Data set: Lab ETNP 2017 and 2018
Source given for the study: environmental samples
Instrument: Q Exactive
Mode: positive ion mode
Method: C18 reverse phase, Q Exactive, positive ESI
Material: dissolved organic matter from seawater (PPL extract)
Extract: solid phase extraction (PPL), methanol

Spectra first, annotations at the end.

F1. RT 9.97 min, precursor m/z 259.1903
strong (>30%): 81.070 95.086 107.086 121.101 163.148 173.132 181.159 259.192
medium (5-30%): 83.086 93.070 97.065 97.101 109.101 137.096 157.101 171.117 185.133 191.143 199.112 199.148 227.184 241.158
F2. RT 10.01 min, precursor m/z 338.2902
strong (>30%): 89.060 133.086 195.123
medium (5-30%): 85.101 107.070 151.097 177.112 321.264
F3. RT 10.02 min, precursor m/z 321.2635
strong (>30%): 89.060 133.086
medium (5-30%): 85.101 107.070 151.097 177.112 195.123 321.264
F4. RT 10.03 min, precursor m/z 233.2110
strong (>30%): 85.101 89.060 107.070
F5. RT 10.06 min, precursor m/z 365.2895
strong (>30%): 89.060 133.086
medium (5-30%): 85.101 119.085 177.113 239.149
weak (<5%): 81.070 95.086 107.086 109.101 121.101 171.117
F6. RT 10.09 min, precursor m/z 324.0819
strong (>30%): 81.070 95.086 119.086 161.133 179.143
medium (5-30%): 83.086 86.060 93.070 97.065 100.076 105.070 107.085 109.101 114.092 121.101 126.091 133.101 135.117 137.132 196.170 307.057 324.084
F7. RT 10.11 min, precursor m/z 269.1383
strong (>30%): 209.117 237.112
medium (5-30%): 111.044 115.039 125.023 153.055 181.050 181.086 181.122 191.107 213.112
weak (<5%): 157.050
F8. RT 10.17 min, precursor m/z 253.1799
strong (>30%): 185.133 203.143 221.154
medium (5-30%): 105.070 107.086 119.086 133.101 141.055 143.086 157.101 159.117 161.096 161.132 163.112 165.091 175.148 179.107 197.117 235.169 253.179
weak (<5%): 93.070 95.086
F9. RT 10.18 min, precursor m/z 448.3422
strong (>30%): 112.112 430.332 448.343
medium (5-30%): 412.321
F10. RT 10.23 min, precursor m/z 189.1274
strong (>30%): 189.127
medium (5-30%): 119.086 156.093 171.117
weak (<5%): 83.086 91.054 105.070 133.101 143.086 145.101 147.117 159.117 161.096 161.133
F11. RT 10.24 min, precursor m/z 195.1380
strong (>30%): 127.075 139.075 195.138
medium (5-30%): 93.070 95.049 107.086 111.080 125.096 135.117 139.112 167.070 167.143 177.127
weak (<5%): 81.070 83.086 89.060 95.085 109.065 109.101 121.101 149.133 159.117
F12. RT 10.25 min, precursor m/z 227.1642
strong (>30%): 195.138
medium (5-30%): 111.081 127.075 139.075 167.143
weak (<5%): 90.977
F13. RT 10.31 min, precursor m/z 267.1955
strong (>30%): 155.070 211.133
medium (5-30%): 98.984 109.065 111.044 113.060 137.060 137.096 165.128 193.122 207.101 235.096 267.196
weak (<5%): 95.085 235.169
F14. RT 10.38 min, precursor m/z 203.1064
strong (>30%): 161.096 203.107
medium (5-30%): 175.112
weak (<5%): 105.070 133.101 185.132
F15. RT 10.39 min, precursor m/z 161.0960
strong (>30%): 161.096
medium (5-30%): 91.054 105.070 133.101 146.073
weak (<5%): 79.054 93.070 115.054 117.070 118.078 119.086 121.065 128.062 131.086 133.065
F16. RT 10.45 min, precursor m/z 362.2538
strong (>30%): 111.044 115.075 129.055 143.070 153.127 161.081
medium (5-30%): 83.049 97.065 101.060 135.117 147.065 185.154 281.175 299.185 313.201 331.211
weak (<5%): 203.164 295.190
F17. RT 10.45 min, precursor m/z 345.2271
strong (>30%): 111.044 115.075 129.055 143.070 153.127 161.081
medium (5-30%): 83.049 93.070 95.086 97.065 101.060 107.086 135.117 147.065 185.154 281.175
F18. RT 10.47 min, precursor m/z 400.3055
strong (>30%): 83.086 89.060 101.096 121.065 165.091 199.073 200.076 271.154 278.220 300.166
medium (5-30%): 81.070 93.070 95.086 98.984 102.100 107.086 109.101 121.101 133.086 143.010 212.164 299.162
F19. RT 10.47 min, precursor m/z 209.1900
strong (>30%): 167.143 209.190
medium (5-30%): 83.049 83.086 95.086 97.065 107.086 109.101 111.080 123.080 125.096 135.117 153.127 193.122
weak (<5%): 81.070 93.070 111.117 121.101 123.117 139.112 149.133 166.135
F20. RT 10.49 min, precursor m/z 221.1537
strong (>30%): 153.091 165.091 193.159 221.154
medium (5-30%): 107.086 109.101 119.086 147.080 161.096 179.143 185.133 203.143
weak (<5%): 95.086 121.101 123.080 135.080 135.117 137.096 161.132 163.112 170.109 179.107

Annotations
F1 (259.1903): Ion C14H27O4+, likely [M+H]+ of C14H26O4; structure open.
Structure candidates for C14H26O4 [M+H]+, most likely first: 12-acetyloxydodecanoic acid, CC(=O)OCCCCCCCCCCCC(=O)O (20%) | other (80%)
Assigned peaks: 81.070 C6H9+ | 83.086 C6H11+ | 93.070 C7H9+ | 95.086 C7H11+ | 97.065 C6H9O+ | 97.101 C7H13+ | 107.086 C8H11+ | 109.101 C8H13+ | 121.101 C9H13+ | 137.096 C9H13O+ | 157.101 C12H13+ | 163.148 C12H19+ loss of C2H8O4 | 171.117 C13H15+ loss of CH12O4 | 173.132 C13H17+ loss of CH10O4 | 181.159 C12H21O+ loss of C2H6O3 | 191.143 C13H19O+ loss of CH8O3 | 259.192 C14H27O4+ precursor
F2 (338.2902): Ion C17H40NO5+, likely [M+NH4]+ of C17H36O5; structure open.
Structure candidates for C17H36O5 [M+NH4]+, most likely first: 2-[2-[2-(2-nonoxyethoxy)ethoxy]ethoxy]ethanol, CCCCCCCCCOCCOCCOCCOCCO (34%) | 2-[2-[2-[2-(7-methyloctoxy)ethoxy]ethoxy]ethoxy]ethanol, CC(C)CCCCCCOCCOCCOCCOCCO (6%) | other (60%)
Assigned peaks: 85.101 C6H13+ | 107.070 C4H11O3+ | 151.097 C6H15O4+ | 195.123 C8H19O5+ | 321.264 C17H37O5+ loss of NH3
F3 (321.2635): The ion is C17H37O5+. Likely class: Organooxygen compounds.
Assigned peaks: 85.101 C6H13+ | 107.070 C4H11O3+ | 151.097 C6H15O4+ | 195.123 C8H19O5+ | 321.264 C17H37O5+ precursor
F4 (233.2110): Ion C13H29O3+, likely [M+H]+ of C13H28O3; structure open.
Structure candidates for C13H28O3 [M+H]+, most likely first: 2-(2-nonoxyethoxy)ethanol, CCCCCCCCCOCCOCCO (27%) | 2-[2-(7-methyloctoxy)ethoxy]ethanol, CC(C)CCCCCCOCCOCCO (10%) | other (63%)
Assigned peaks: 85.101 C6H13+ | 107.070 C4H11O3+
F5 (365.2895): Ion C19H41O6+, likely [M+H]+ of C19H40O6; structure open.
Structure candidates for C19H40O6 [M+H]+, most likely first: 3,6,9,12,15-Pentaoxatetracosan-1-ol, CCCCCCCCCOCCOCCOCCOCCOCCO (44%) | CCCCCC(C)CCOCCOCCOCCOCCOCCO (6%) | CCCCCCC(C)COCCOCCOCCOCCOCCO (4%) | CC(C)CCCCCCOCCOCCOCCOCCOCCO (4%) | CCC(C)CCCCCOCCOCCOCCOCCOCCO (3%) | other (39%)
Assigned peaks: 81.070 C6H9+ | 85.101 C6H13+ | 89.060 C4H9O2+ | 95.086 C7H11+ | 107.086 C8H11+ | 109.101 C8H13+ | 119.085 C9H11+ | 121.101 C9H13+ | 133.086 C6H13O3+ | 171.117 C13H15+ | 177.113 C8H17O4+ | 239.149 C10H23O6+
F6 (324.0819): Ion C16H19ClNO2S+; neutral C16H18ClNO2S, RDBE 8; structure open.
Assigned peaks: 81.070 C6H9+ | 83.086 C6H11+ | 86.060 C4H8NO+ | 93.070 C7H9+ | 95.086 C7H11+ | 97.065 C6H9O+ | 100.076 C5H10NO+ | 105.070 C8H9+ | 107.085 C8H11+ | 109.101 C8H13+ | 114.092 C6H12NO+ | 119.086 C9H11+ | 121.101 C9H13+ | 126.091 C7H12NO+ | 133.101 C10H13+ | 135.117 C10H15+ | 137.132 C10H17+ | 161.133 C12H17+ | 324.084 C16H19ClNO2S+ precursor
F7 (269.1383): The ion is C14H21O5+.
Assigned peaks: 111.044 C6H7O2+ | 115.039 C5H7O3+ | 125.023 C6H5O3+ | 153.055 C8H9O3+ | 157.050 C7H9O4+ | 181.050 C9H9O4+ loss of C5H12O | 181.086 C10H13O3+ loss of C4H8O2 | 181.122 C11H17O2+ loss of C3H4O3 | 191.107 C12H15O2+ loss of C2H6O3 | 209.117 C12H17O3+ loss of C2H4O2 | 213.112 C11H17O4+ loss of C3H4O | 237.112 C13H17O4+ loss of CH4O
F8 (253.1799): Level 3: related to the [M+H]+ ion of Terrecyclic Acid, C=C1C(=O)CC2C3CCC(C(=O)O)C12CC3(C)C, with +H4 (+4.0313 Da). (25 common, 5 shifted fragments) That gives C15H24O3 ([M+H]+). Likely change: four more hydrogens. The scaffold is a hypothesis.
Assigned peaks: 93.070 C7H9+ | 95.086 C7H11+ | 105.070 C8H9+ | 107.086 C8H11+ | 119.086 C9H11+ | 133.101 C10H13+ | 157.101 C12H13+ loss of C3H12O3 | 159.117 C12H15+ loss of C3H10O3 | 161.132 C12H17+ loss of C3H8O3 | 165.091 C10H13O2+ loss of C5H12O | 175.148 C13H19+ loss of C2H6O3 | 179.107 C11H15O2+ loss of C4H10O | 185.133 C14H17+ loss of CH8O3 | 197.117 C11H17O3+ loss of C4H8 | 203.143 C14H19O+ loss of CH6O2 | 221.154 C14H21O2+ loss of CH4O | 235.169 C15H23O2+ loss of H2O | 253.179 C15H25O3+ precursor
F9 (448.3422): The ion is C27H46NO4+.
Assigned peaks: 112.112 C7H14N+ | 412.321 C27H42NO2+ loss of 2 H2O | 430.332 C27H44NO3+ loss of H2O | 448.343 C27H46NO4+ precursor
F10 (189.1274): The ion is C13H17O+.
Assigned peaks: 83.086 C6H11+ | 91.054 C7H7+ loss of C6H10O | 105.070 C8H9+ loss of C5H8O | 119.086 C9H11+ loss of C4H6O | 133.101 C10H13+ loss of C3H4O | 143.086 C11H11+ loss of C2H6O | 145.101 C11H13+ loss of C2H4O | 147.117 C11H15+ loss of C2H2O | 156.093 C12H12+• | 159.117 C12H15+ loss of CH2O | 161.096 C11H13O+ loss of C2H4 | 161.133 C12H17+ loss of CO | 171.117 C13H15+ loss of H2O | 189.127 C13H17O+ precursor
F11 (195.1380): The ion is C12H19O2+. Possibly an in-source product of F12.
Assigned peaks: 81.070 C6H9+ | 83.086 C6H11+ | 93.070 C7H9+ | 95.049 C6H7O+ | 95.085 C7H11+ | 107.086 C8H11+ loss of C4H8O2 | 109.065 C7H9O+ loss of C5H10O | 109.101 C8H13+ loss of C4H6O2 | 111.080 C7H11O+ loss of C5H8O | 121.101 C9H13+ loss of C3H6O2 | 125.096 C8H13O+ loss of C4H6O | 127.075 C7H11O2+ loss of C5H8 | 135.117 C10H15+ loss of C2H4O2 | 139.075 C8H11O2+ loss of C4H8 | 139.112 C9H15O+ loss of C3H4O | 149.133 C11H17+ loss of CH2O2 | 159.117 C12H15+ loss of 2 H2O | 167.143 C11H19O+ loss of CO | 177.127 C12H17O+ loss of H2O | 195.138 C12H19O2+ precursor
F12 (227.1642): Ion C13H23O3+, likely [M+H]+ of C13H22O3; structure open.
Structure candidates for C13H22O3 [M+H]+, most likely first: Methyl dihydrojasmonate, CCCCCC1C(=O)CCC1CC(=O)OC (40%) | methyl 2-hexyl-3-oxocyclopentane-1-carboxylate, CCCCCCC1C(=O)CCC1C(=O)OC (5%) | other (55%)
Assigned peaks: 111.081 C7H11O+ | 127.075 C7H11O2+ | 139.075 C8H11O2+ loss of C5H12O | 167.143 C11H19O+ loss of C2H4O2 | 195.138 C12H19O2+ loss of CH4O
F13 (267.1955): The ion is C16H27O3+.
Assigned peaks: 95.085 C7H11+ | 109.065 C7H9O+ | 111.044 C6H7O2+ | 113.060 C6H9O2+ | 137.060 C8H9O2+ | 137.096 C9H13O+ | 155.070 C8H11O3+ | 165.128 C11H17O+ | 193.122 C12H17O2+ loss of C4H10O | 211.133 C12H19O3+ loss of C4H8 | 235.169 C15H23O2+ loss of CH4O | 267.196 C16H27O3+ precursor
F14 (203.1064): The ion is C13H15O2+.
Assigned peaks: 105.070 C8H9+ loss of C5H6O2 | 133.101 C10H13+ loss of C3H2O2 | 161.096 C11H13O+ loss of C2H2O | 175.112 C12H15O+ loss of CO | 203.107 C13H15O2+ precursor
F15 (161.0960): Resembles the [M+H]+ spectrum of 4-Phenyl-3-buten-2-one (CC(=O)C=Cc1ccccc1, m/z 147.0804); the precursor differs by +CH2. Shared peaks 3, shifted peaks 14. Likely C11H12O, observed as [M+H]+. Likely change: one more CH2 (methylated form or homolog). The link is tentative. Possibly an in-source product of F14.
Assigned peaks: 79.054 C6H7+ loss of C5H6O | 91.054 C7H7+ loss of C4H6O | 93.070 C7H9+ loss of C4H4O | 105.070 C8H9+ loss of C3H4O | 115.054 C9H7+ loss of C2H6O | 117.070 C9H9+ loss of C2H4O | 119.086 C9H11+ loss of C2H2O | 121.065 C8H9O+ loss of C3H4 | 131.086 C10H11+ loss of CH2O | 133.101 C10H13+ loss of CO | 146.073 C10H10O+• | 161.096 C11H13O+ precursor
F16 (362.2538): The ion is C18H36NO6+.
Assigned peaks: 83.049 C5H7O+ | 97.065 C6H9O+ | 101.060 C5H9O2+ | 111.044 C6H7O2+ | 115.075 C6H11O2+ | 129.055 C6H9O3+ | 135.117 C10H15+ | 143.070 C7H11O3+ | 147.065 C6H11O4+ | 153.127 C10H17O+ | 161.081 C7H13O4+ | 185.154 C11H21O2+ | 203.164 C11H23O3+ | 281.175 C16H25O4+ loss of C2H11NO2 | 295.190 C17H27O4+ loss of CH9NO2 | 299.185 C16H27O5+ loss of C2H9NO | 313.201 C17H29O5+ loss of CH7NO | 331.211 C17H31O6+ loss of CH5N
F17 (345.2271): Ion C18H33O6+, likely [M+H]+ of C18H32O6; structure open.
Assigned peaks: 83.049 C5H7O+ | 93.070 C7H9+ | 95.086 C7H11+ | 97.065 C6H9O+ | 101.060 C5H9O2+ | 107.086 C8H11+ | 111.044 C6H7O2+ | 115.075 C6H11O2+ | 129.055 C6H9O3+ | 135.117 C10H15+ | 143.070 C7H11O3+ | 147.065 C6H11O4+ | 153.127 C10H17O+ | 161.081 C7H13O4+ | 185.154 C11H21O2+ | 281.175 C16H25O4+ loss of C2H8O2
F18 (400.3055): Ion C22H42NO5+, likely [M+NH4]+ of C22H38O5; structure open.
Structure candidates for C22H38O5 [M+NH4]+, most likely first: Triton X-45(n=4), CC(C)(C)CC(C)(C)c1ccc(OCCOCCOCCOCCO)cc1 (44%) | other (56%)
Assigned peaks: 81.070 C6H9+ | 83.086 C6H11+ | 93.070 C7H9+ | 95.086 C7H11+ | 101.096 C6H13O+ | 107.086 C8H11+ | 109.101 C8H13+ | 121.065 C8H9O+ | 121.101 C9H13+ | 165.091 C10H13O2+ | 212.164 C12H22NO2+ | 271.154 C14H23O5+
F19 (209.1900): The ion is C14H25O+.
Assigned peaks: 81.070 C6H9+ | 83.049 C5H7O+ | 83.086 C6H11+ | 93.070 C7H9+ | 95.086 C7H11+ | 97.065 C6H9O+ | 107.086 C8H11+ | 109.101 C8H13+ | 111.080 C7H11O+ loss of C7H14 | 111.117 C8H15+ loss of C6H10O | 121.101 C9H13+ loss of C5H12O | 123.080 C8H11O+ loss of C6H14 | 123.117 C9H15+ loss of C5H10O | 125.096 C8H13O+ loss of C6H12 | 135.117 C10H15+ loss of C4H10O | 139.112 C9H15O+ loss of C5H10 | 149.133 C11H17+ loss of C3H8O | 153.127 C10H17O+ loss of C4H8 | 167.143 C11H19O+ loss of C3H6 | 209.190 C14H25O+ precursor
F20 (221.1537): The ion is C14H21O2+.
Assigned peaks: 95.086 C7H11+ | 107.086 C8H11+ | 109.101 C8H13+ | 119.086 C9H11+ | 121.101 C9H13+ | 123.080 C8H11O+ loss of C6H10O | 135.080 C9H11O+ loss of C5H10O | 135.117 C10H15+ loss of C4H6O2 | 137.096 C9H13O+ loss of C5H8O | 147.080 C10H11O+ loss of C4H10O | 153.091 C9H13O2+ loss of C5H8 | 161.096 C11H13O+ loss of C3H8O | 161.132 C12H17+ loss of C2H4O2 | 163.112 C11H15O+ loss of C3H6O | 165.091 C10H13O2+ loss of C4H8 | 179.107 C11H15O2+ loss of C3H6 | 179.143 C12H19O+ loss of C2H2O | 185.133 C14H17+ loss of 2 H2O | 193.159 C13H21O+ loss of CO | 203.143 C14H19O+ loss of H2O | 221.154 C14H21O2+ precursor
